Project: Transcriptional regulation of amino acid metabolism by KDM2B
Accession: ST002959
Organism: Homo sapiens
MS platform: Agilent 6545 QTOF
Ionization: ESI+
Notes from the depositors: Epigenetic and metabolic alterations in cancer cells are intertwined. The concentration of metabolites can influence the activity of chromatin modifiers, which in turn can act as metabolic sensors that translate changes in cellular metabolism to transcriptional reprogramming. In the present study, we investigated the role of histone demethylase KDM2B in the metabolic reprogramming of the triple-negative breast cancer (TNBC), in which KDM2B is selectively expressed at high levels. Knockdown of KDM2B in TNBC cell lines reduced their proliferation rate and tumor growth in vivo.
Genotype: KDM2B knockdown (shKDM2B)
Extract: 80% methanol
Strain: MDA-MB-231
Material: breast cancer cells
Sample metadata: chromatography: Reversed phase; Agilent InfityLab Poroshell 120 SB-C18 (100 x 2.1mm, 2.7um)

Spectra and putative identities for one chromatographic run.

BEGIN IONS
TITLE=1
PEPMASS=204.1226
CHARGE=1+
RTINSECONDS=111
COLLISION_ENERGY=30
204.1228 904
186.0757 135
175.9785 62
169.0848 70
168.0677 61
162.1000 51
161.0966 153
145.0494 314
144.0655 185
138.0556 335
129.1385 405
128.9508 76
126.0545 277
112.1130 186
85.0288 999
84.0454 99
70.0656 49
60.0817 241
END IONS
The ion is C9H18NO4+.
Annotated peaks: 60.0817: C3H10N+; 70.0656: C4H8N+; 84.0454: C4H6NO+; 85.0288: C4H5O2+; 112.1130: C7H14N+ loss of C2H4O4; 126.0545: C6H8NO2+ loss of C3H10O2; 138.0556: C7H8NO2+ loss of C2H10O2; 144.0655: C6H10NO3+ loss of C3H8O; 145.0494: C6H9O4+ loss of C3H9N; 204.1228: precursor

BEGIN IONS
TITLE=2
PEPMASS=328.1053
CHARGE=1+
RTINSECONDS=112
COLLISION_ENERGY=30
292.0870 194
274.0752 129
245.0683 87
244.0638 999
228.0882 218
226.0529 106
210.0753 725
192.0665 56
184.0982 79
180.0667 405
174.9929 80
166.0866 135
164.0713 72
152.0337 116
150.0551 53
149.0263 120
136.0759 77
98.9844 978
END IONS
C11H22NO8S+; most likely C11H21NO8S as [M+H]+. No structure assigned. Class: Carboxylic acids and derivatives.
Annotated peaks: 136.0759: C8H10NO+; 150.0551: C8H8NO2+; 164.0713: C9H10NO2+; 166.0866: C9H12NO2+; 180.0667: C9H10NO3+; 184.0982: C9H14NO3+; 192.0665: C10H10NO3+; 228.0882: C10H14NO5+; 244.0638: C10H14NO4S+ loss of CH8O4; 274.0752: C11H16NO5S+ loss of 3 H2O; 292.0870: C11H18NO6S+ loss of 2 H2O
Chance of each structure for C11H21NO8S [M+H]+: CS(=O)CCC(NCC(=O)C(O)C(O)C(O)CO)C(=O)O (in silico): 0.13; not listed: 0.87

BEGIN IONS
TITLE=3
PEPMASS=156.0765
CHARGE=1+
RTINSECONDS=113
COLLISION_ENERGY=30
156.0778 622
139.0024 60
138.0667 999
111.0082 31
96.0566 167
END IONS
C6H10N3O2+; most likely C6H9N3O2 as [M+H]+. No structure assigned.
Annotated peaks: 96.0566: C4H6N3+ loss of C2H4O2; 138.0667: C6H8N3O+ loss of H2O; 156.0778: precursor
Chance of each structure for C6H9N3O2 [M+H]+: 3-(2-amino-1H-imidazol-5-yl)propanoic acid, Nc1ncc(CCC(=O)O)[nH]1: 0.23; not listed: 0.77

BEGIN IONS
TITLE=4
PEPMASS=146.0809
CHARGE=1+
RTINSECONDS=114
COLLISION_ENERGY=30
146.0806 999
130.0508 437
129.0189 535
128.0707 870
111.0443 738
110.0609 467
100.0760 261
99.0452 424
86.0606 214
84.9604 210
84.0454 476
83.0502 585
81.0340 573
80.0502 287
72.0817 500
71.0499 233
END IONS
The ion is C6H12NO3+.
Annotated peaks: 71.0499: C4H7O+ loss of C2H5NO2; 72.0817: C4H10N+ loss of C2H2O3; 80.0502: C5H6N+ loss of CH6O3; 81.0340: C5H5O+ loss of CH7NO2; 83.0502: C5H7O+ loss of CH5NO2; 84.0454: C4H6NO+ loss of C2H6O2; 86.0606: C4H8NO+ loss of C2H4O2; 99.0452: C5H7O2+ loss of CH5NO; 100.0760: C5H10NO+ loss of CH2O2; 110.0609: C6H8NO+ loss of 2 H2O; 111.0443: C6H7O2+ loss of H2O + NH3; 128.0707: C6H10NO2+ loss of H2O; 130.0508: C5H8NO3+ loss of CH4; 146.0806: precursor

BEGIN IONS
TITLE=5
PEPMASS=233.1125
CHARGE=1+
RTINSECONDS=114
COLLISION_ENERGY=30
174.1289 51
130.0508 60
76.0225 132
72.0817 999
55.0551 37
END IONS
C9H17N2O5+; most likely C9H16N2O5 as [M+H]+. No structure assigned. Class: Carboxylic acids and derivatives.
Annotated peaks: 72.0817: C4H10N+; 130.0508: C5H8NO3+
Chance of each structure for C9H16N2O5 [M+H]+: H-val-asp-oh, CC(C)C(N)C(=O)NC(CC(=O)O)C(=O)O: 0.48; not listed: 0.52

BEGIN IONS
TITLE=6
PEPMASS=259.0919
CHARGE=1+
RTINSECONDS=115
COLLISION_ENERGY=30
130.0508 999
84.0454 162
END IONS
The ion is C10H15N2O6+. Class: Carboxylic acids and derivatives.
Annotated peaks: 84.0454: C4H6NO+; 130.0508: C5H8NO3+

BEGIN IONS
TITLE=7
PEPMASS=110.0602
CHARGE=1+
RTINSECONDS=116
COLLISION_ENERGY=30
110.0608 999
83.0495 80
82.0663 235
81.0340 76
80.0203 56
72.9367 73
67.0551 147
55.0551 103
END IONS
The ion is C6H8NO+.
Annotated peaks: 55.0551: C4H7+ loss of C2HNO; 67.0551: C5H7+ loss of HNCO; 81.0340: C5H5O+ loss of CH3N; 82.0663: C5H8N+ loss of CO; 83.0495: C5H7O+ loss of HCN; 110.0608: precursor

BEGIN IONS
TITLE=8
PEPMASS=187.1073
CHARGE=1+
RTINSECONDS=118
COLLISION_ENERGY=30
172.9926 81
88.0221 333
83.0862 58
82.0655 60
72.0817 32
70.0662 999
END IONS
The ion is C8H15N2O3+. Another ion of the same compound would help confirm this.
Annotated peaks: 70.0662: C4H8N+; 82.0655: C5H8N+; 83.0862: C6H11+

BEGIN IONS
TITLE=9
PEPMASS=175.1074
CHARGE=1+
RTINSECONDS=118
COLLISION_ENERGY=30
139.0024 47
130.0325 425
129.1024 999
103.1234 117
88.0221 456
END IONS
The ion is C7H15N2O3+. Class: Carboxylic acids and derivatives.
Annotated peaks: 103.1234: C5H15N2+ loss of C2O3; 129.1024: C6H13N2O+ loss of CH2O2
Chance of each structure for C7H14N2O3 [M+H]+: Gly-Val, CC(C)C(NC(=O)CN)C(=O)O: 0.07; 2-[(4-amino-4-oxobutan-2-yl)amino]propanoic acid, CC(CC(N)=O)NC(C)C(=O)O: 0.04; not listed: 0.89

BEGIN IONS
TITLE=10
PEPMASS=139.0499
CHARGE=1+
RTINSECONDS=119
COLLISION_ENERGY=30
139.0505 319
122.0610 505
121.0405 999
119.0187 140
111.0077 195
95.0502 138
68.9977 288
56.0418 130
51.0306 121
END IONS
C6H7N2O2+; most likely C6H6N2O2 as [M+H]+. No structure assigned.
Annotated peaks: 68.9977: C3HO2+ loss of C3H6N2; 121.0405: C6H5N2O+ loss of H2O; 139.0505: precursor
Chance of each structure for C6H6N2O2 [M+H]+: 2-aminonicotinic acid, Nc1ncccc1C(=O)O: 0.34; Urocanic acid, O=C(O)C=Cc1cnc[nH]1: 0.11; 2-methanimidoyl-1H-pyrrole-3-carboxylic acid, N=Cc1[nH]ccc1C(=O)O: 0.04; 1H-diazepine-5-carboxylic acid, O=C(O)C1=CC=NNC=C1: 0.03; not listed: 0.48

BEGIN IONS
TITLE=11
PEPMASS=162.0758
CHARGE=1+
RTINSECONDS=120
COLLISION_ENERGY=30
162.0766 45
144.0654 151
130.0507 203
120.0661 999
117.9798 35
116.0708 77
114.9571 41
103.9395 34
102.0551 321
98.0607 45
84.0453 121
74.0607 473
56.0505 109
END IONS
C6H12NO4+; most likely C6H11NO4 as [M+H]+. No structure assigned. Class: Carboxylic acids and derivatives.
Annotated peaks: 56.0505: C3H6N+; 74.0607: C3H8NO+ loss of C3H4O3; 84.0453: C4H6NO+ loss of C2H6O3; 98.0607: C5H8NO+ loss of CH2O2 + H2O; 102.0551: C4H8NO2+ loss of C2H4O2; 116.0708: C5H10NO2+ loss of CH2O2; 120.0661: C4H10NO3+ loss of C2H2O; 130.0507: C5H8NO3+ loss of CH4O; 144.0654: C6H10NO3+ loss of H2O; 162.0766: precursor
Chance of each structure for C6H11NO4 [M+H]+: N-acetyl-threonine, CC(=O)NC(C(=O)O)C(C)O: 0.35; not listed: 0.65

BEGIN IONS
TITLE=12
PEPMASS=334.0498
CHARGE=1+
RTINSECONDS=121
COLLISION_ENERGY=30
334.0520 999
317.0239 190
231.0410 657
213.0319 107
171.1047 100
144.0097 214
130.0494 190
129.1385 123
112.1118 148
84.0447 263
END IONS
C9H17N3NaO5S2+; most likely C9H17N3O5S2 as [M+Na]+. No structure assigned. Class: Polypeptides.
Annotated peaks: 84.0447: C4H6NO+; 112.1118: C7H14N+; 129.1385: C7H17N2+; 130.0494: C5H8NO3+; 144.0097: C3H7NNaO2S+; 213.0319: C6H10N2NaO3S+; 231.0410: C6H12N2NaO4S+; 317.0239: C9H14N2NaO5S2+ loss of NH3; 334.0520: precursor
Chance of each structure for C9H17N3O5S2 [M+Na]+: Cys-Ser-Cys, NC(CS)C(=O)NC(CO)C(=O)NC(CS)C(=O)O: 0.37; Ser-Cys-Cys, NC(CO)C(=O)NC(CS)C(=O)NC(CS)C(=O)O: 0.07; not listed: 0.56

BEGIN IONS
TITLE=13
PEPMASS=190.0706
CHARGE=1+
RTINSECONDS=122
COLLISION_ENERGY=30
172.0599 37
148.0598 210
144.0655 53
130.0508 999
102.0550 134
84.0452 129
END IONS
Putatively N-acetyl-dl-glutamic acid (C7H11NO5, [M+H]+): OC(=O)C(CCC(=O)O)N=C(C)O. Class: Organic acids and derivatives / Carboxylic acids and derivatives.
Annotated peaks: 84.0452: C4H6NO+; 102.0550: C4H8NO2+ loss of C3H4O3; 130.0508: C5H8NO3+ (piece *CC(N=C(C)O)C(=O)O); 144.0655: C6H10NO3+ loss of CH2O2

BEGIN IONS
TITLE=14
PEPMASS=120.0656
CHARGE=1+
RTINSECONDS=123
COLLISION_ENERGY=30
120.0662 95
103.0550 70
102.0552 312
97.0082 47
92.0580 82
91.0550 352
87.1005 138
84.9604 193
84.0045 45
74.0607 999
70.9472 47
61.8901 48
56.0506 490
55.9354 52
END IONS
C4H10NO3+; most likely C4H9NO3 as [M+H]+. No structure assigned. Class: Carboxylic acids and derivatives.
Annotated peaks: 56.0506: C3H6N+ loss of CH2O2 + H2O; 74.0607: C3H8NO+ loss of CH2O2; 102.0552: C4H8NO2+ loss of H2O; 120.0662: precursor
Chance of each structure for C4H9NO3 [M+H]+: threonine, CC(O)C(N)C(=O)O: 0.39; Homoserine, NC(CCO)C(=O)O: 0.04; not listed: 0.57

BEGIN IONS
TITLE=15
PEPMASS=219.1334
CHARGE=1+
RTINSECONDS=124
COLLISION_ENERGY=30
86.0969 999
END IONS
C9H19N2O4+; most likely C9H18N2O4 as [M+H]+. No structure assigned. Class: Carboxylic acids and derivatives.
Annotated peaks: 86.0969: C5H12N+
Chance of each structure for C9H18N2O4 [M+H]+: isoleucylserine, CCC(C)C(N)C(=O)NC(CO)C(=O)O: 0.17; not listed: 0.83

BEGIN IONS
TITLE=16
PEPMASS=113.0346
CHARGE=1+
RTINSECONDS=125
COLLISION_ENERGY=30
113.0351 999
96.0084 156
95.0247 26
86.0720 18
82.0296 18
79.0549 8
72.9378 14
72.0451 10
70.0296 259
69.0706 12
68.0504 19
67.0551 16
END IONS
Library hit: Uracil; C4H4N2O2; [M+H]+; O=c1cc[nH]c(=O)[nH]1. Compound class: Organoheterocyclic compounds / Diazines.
Annotated peaks: 70.0296: C3H4NO+ loss of HNCO; 95.0247: C4H3N2O+ loss of H2O; 96.0084: C4H2NO2+ loss of NH3; 113.0351: precursor

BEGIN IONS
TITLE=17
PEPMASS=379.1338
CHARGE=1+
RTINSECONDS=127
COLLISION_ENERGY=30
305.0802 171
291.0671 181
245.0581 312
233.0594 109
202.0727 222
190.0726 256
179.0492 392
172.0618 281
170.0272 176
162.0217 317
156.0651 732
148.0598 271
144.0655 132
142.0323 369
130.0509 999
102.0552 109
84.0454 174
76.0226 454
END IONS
The ion is C14H23N2O10+. Class: Carboxylic acids and derivatives.
Annotated peaks: 84.0454: C4H6NO+; 102.0552: C4H8NO2+; 130.0509: C5H8NO3+; 144.0655: C6H10NO3+; 172.0618: C7H10NO4+; 179.0492: C13H7O+; 190.0726: C7H12NO5+; 202.0727: C8H12NO5+
Chance of each structure for C7H11NO5 [2M+H]+: N-acetyl-dl-glutamic acid, CC(=O)NC(CCC(=O)O)C(=O)O: 0.30; not listed: 0.70

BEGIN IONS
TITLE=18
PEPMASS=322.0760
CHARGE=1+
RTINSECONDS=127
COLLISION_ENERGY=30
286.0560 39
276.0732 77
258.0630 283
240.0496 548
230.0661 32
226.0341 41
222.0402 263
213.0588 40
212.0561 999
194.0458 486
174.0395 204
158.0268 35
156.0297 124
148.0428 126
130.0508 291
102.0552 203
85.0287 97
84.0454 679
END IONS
C11H16NO10+; most likely C11H15NO10 as [M+H]+. No structure assigned. Class: Carboxylic acids and derivatives.
Annotated peaks: 84.0454: C4H6NO+; 85.0287: C4H5O2+; 102.0552: C4H8NO2+; 130.0508: C5H8NO3+; 156.0297: C6H6NO4+; 174.0395: C6H8NO5+; 194.0458: C9H8NO4+; 212.0561: C9H10NO5+; 222.0402: C10H8NO5+; 276.0732: C10H14NO8+ loss of CH2O2
Chance of each structure for C11H15NO10 [M+H]+: O=C(O)CCC(NC(=O)CC(O)(CC(=O)O)C(=O)O)C(=O)O: 0.30; O=C(O)CCC(NC(=O)C(O)(CC(=O)O)CC(=O)O)C(=O)O: 0.23; NC(CCC(=O)O)C(=O)OC(CC(=O)O)(CC(=O)O)C(=O)O: 0.05; not listed: 0.42

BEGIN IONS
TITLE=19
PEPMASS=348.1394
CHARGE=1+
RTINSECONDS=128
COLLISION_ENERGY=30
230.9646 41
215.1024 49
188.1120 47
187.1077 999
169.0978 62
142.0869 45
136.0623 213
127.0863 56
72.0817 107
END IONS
C13H22N3O8+; most likely C13H21N3O8 as [M+H]+. No structure assigned. Class: Polypeptides.
Annotated peaks: 72.0817: C4H10N+; 127.0863: C6H11N2O+; 142.0869: C7H12NO2+; 169.0978: C8H13N2O2+; 187.1077: C8H15N2O3+
Chance of each structure for C13H21N3O8 [M+H]+: Asp-Val-Asp, CC(C)C(NC(=O)C(N)CC(=O)O)C(=O)NC(CC(=O)O)C(=O)O: 0.44; not listed: 0.56

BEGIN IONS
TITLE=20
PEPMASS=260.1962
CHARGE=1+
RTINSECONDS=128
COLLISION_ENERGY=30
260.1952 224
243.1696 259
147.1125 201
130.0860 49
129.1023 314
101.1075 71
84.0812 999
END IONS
Neutral formula C12H25N3O3 ([M+H]+); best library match H-Lys-Leu-OH, SMILES CC(C)CC(NC(=O)C(N)CCCCN)C(=O)O. Alternative with the same formula: Lysyl-Isoleucine (CCC(C)C(NC(=O)C(N)CCCCN)C(=O)O). Class: Carboxylic acids and derivatives.
Annotated peaks: 84.0812: C5H10N+; 101.1075: C5H13N2+; 129.1023: C6H13N2O+; 130.0860: C6H12NO2+; 147.1125: C6H15N2O2+; 260.1952: precursor

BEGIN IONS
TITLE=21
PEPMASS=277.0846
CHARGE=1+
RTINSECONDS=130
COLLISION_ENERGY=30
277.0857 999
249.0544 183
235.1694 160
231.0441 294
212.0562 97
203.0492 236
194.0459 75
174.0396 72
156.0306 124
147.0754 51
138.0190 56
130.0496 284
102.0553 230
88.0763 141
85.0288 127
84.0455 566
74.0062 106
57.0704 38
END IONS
The ion is C10H17N2O5S+. Another ion of the same compound would help confirm this.
Annotated peaks: 57.0704: C4H9+; 74.0062: C2H4NS+; 84.0455: C4H6NO+; 85.0288: C4H5O2+; 88.0763: C4H10NO+; 102.0553: C4H8NO2+; 130.0496: C5H8NO3+; 138.0190: C6H4NO3+; 156.0306: C6H6NO4+; 174.0396: C6H8NO5+; 194.0459: C9H8NO4+ loss of CH9NOS; 203.0492: C7H11N2O3S+ loss of C3H6O2; 212.0562: C9H10NO5+ loss of CH7NS; 231.0441: C8H11N2O4S+ loss of C2H6O; 249.0544: C8H13N2O5S+ loss of C2H4; 277.0857: precursor

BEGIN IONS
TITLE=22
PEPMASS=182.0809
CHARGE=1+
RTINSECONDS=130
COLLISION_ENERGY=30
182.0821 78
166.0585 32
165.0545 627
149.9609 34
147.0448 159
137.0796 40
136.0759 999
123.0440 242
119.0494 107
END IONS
Level 2: Tyrosine | C9H11NO3 | [M+H]+ | NC(Cc1ccc(O)cc1)C(=O)O. (Carboxylic acids and derivatives).
Annotated peaks: 119.0494: C8H7O+ loss of CH5NO2; 123.0440: C7H7O2+ loss of C2H5NO; 136.0759: C8H10NO+ loss of CH2O2; 147.0448: C9H7O2+ loss of H2O + NH3; 165.0545: C9H9O3+ loss of NH3; 182.0821: precursor

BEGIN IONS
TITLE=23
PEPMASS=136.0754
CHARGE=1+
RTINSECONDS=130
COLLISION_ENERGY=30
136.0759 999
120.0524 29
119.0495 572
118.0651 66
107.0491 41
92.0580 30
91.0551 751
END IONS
The ion is C8H10NO+. May be an in-source fragment.
Annotated peaks: 91.0551: C7H7+ loss of CH3NO; 107.0491: C7H7O+ loss of CH3N; 118.0651: C8H8N+ loss of H2O; 119.0495: C8H7O+ loss of NH3; 136.0759: precursor

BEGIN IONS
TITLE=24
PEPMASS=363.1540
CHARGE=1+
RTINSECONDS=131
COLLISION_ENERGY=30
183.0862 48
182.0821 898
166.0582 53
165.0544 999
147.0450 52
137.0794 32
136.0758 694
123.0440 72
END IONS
The ion is C18H23N2O6+. Class: Carboxylic acids and derivatives.
Annotated peaks: 123.0440: C7H7O2+; 136.0758: C8H10NO+; 147.0450: C9H7O2+; 165.0544: C9H9O3+; 182.0821: C9H12NO3+

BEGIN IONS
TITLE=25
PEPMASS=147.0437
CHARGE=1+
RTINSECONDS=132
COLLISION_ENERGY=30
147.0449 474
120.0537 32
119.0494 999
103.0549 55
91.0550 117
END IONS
The ion is C9H7O2+. May be an in-source fragment.
Annotated peaks: 91.0550: C7H7+ loss of C2O2; 103.0549: C8H7+ loss of CO2; 119.0494: C8H7O+ loss of CO; 147.0449: precursor

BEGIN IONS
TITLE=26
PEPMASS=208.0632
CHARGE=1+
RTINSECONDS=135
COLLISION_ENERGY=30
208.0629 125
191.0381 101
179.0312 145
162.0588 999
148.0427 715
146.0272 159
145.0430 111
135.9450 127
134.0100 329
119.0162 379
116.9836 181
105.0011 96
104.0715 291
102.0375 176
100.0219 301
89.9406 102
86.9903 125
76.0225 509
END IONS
C7H14NO4S+; most likely C7H13NO4S as [M+H]+. No structure assigned. Class: Carboxylic acids and derivatives.
Annotated peaks: 76.0225: C2H6NS+; 86.9903: C3H3OS+; 100.0219: C4H6NS+; 102.0375: C4H8NS+; 104.0715: C4H10NO2+; 105.0011: C3H5O2S+; 119.0162: C4H7O2S+ loss of C3H7NO2; 146.0272: C5H8NO2S+ loss of C2H6O2; 148.0427: C5H10NO2S+ loss of C2H4O2; 162.0588: C6H12NO2S+ loss of CH2O2; 191.0381: C7H11O4S+ loss of NH3; 208.0629: precursor

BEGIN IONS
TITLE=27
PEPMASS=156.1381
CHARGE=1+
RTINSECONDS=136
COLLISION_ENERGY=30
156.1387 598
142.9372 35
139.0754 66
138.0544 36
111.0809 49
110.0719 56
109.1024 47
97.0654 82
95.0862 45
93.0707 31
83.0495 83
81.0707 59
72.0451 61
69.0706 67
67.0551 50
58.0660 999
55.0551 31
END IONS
The ion is C9H18NO+.
Annotated peaks: 58.0660: C3H8N+ loss of C6H10O; 67.0551: C5H7+ loss of C4H11NO; 69.0706: C5H9+ loss of C4H9NO; 72.0451: C3H6NO+ loss of C6H12; 81.0707: C6H9+ loss of C3H9NO; 83.0495: C5H7O+ loss of C4H11N; 95.0862: C7H11+ loss of C2H7NO; 97.0654: C6H9O+ loss of C3H9N; 109.1024: C8H13+ loss of CH5NO; 111.0809: C7H11O+ loss of C2H7N; 156.1387: precursor
Chance of each structure for C9H17NO [M+H]+: Triacetonamine, CC1(C)CC(=O)CC(C)(C)N1: 0.36; not listed: 0.64

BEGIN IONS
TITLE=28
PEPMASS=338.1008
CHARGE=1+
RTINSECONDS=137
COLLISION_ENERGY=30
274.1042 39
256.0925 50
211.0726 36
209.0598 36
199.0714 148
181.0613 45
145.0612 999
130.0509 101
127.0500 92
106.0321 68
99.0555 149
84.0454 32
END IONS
C11H20N3O7S+; most likely C11H19N3O7S as [M+H]+. No structure assigned. Class: Carboxylic acids and derivatives.
Annotated peaks: 99.0555: C4H7N2O+; 106.0321: C3H8NOS+; 127.0500: C5H7N2O2+; 130.0509: C5H8NO3+; 145.0612: C5H9N2O3+; 181.0613: C8H9N2O3+; 199.0714: C8H11N2O4+

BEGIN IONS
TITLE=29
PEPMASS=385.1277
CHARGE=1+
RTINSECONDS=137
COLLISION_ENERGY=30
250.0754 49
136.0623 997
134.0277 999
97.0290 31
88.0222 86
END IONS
Level 2: S-adenosylhomocysteine | C14H20N6O5S | [M+H]+ | Nc1ncnc2c1ncn2C1OC(CSCCC(N)C(=O)O)C(O)C1O. (5-deoxyribonucleosides).
Annotated peaks: 88.0222: C3H6NS+; 97.0290: C5H5O2+; 134.0277: C4H8NO2S+ (piece *SCCC(N)C(=O)O); 136.0623: C5H6N5+ protonated adenine; 250.0754: C9H16NO5S+ (piece *C1OC(CSCCC(N)C(=O)O)C(O)C1O)
